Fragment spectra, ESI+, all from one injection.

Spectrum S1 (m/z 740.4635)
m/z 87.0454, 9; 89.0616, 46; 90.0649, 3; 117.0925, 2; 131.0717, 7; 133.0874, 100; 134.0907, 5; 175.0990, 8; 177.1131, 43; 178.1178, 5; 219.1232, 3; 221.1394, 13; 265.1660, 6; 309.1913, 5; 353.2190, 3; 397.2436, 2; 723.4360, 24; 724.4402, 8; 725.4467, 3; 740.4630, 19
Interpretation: The ion is C32H70NO17+. Likely class: Organooxygen compounds. RT = 219 s.
Peak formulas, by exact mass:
- 740.4630 C32H70NO17+ (precursor)
- 309.1913 C14H29O7+
- 265.1660 C12H25O6+
- 221.1394 C10H21O5+
- 177.1131 C8H17O4+
- 175.0990 C8H15O4+
- 133.0874 C6H13O3+
- 131.0717 C6H11O3+
- 89.0616 C4H9O2+
- 87.0454 C4H7O2+

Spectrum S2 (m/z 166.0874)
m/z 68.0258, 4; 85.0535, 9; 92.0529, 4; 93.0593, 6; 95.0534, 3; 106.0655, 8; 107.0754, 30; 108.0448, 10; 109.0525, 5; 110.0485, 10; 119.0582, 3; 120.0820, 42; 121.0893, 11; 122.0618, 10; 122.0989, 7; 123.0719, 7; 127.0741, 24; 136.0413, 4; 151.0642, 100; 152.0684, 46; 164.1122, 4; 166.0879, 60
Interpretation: The ion is C9H12NO2+. RT = 21 s.
Peak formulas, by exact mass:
- 166.0879 C9H12NO2+ (precursor)
- 151.0642 C8H9NO2+•
- 136.0413 C7H6NO2+
- 122.0618 C7H8NO+
- 121.0893 C8H11N+•
- 120.0820 C8H10N+
- 108.0448 C6H6NO+
- 106.0655 C7H8N+

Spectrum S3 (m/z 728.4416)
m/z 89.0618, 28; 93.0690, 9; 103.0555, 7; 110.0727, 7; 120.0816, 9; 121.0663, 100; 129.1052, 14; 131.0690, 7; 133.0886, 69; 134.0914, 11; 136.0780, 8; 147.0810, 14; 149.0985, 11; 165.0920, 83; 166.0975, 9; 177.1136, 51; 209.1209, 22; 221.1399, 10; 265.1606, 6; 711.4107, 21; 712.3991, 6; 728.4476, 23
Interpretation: The ion is C34H66NO15+. Likely class: Phenol ethers. RT = 282 s.
Peak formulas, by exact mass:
- 728.4476 C34H66NO15+ (precursor)
- 265.1606 C19H21O+
- 221.1399 C10H21O5+
- 209.1209 C15H15N+•
- 177.1136 C8H17O4+
- 165.0920 C10H13O2+
- 149.0985 C10H13O+
- 147.0810 C10H11O+
- 121.0663 C8H9O+
- 103.0555 C8H7+

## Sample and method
Sample origin: Homo sapiens
MS platform: maXis
Preparation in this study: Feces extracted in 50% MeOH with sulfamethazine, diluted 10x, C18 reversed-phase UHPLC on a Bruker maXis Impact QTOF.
Run details: material: feces; method: C18 RP-UHPLC, Bruker maXis Impact; clinical group: HIV infection with opioid and methamphetamine addiction; extract: 50% methanol; treatment: with buffer
Study: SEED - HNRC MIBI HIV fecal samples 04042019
Keywords: CMI, SEED, HIV, fecal, Human
Repository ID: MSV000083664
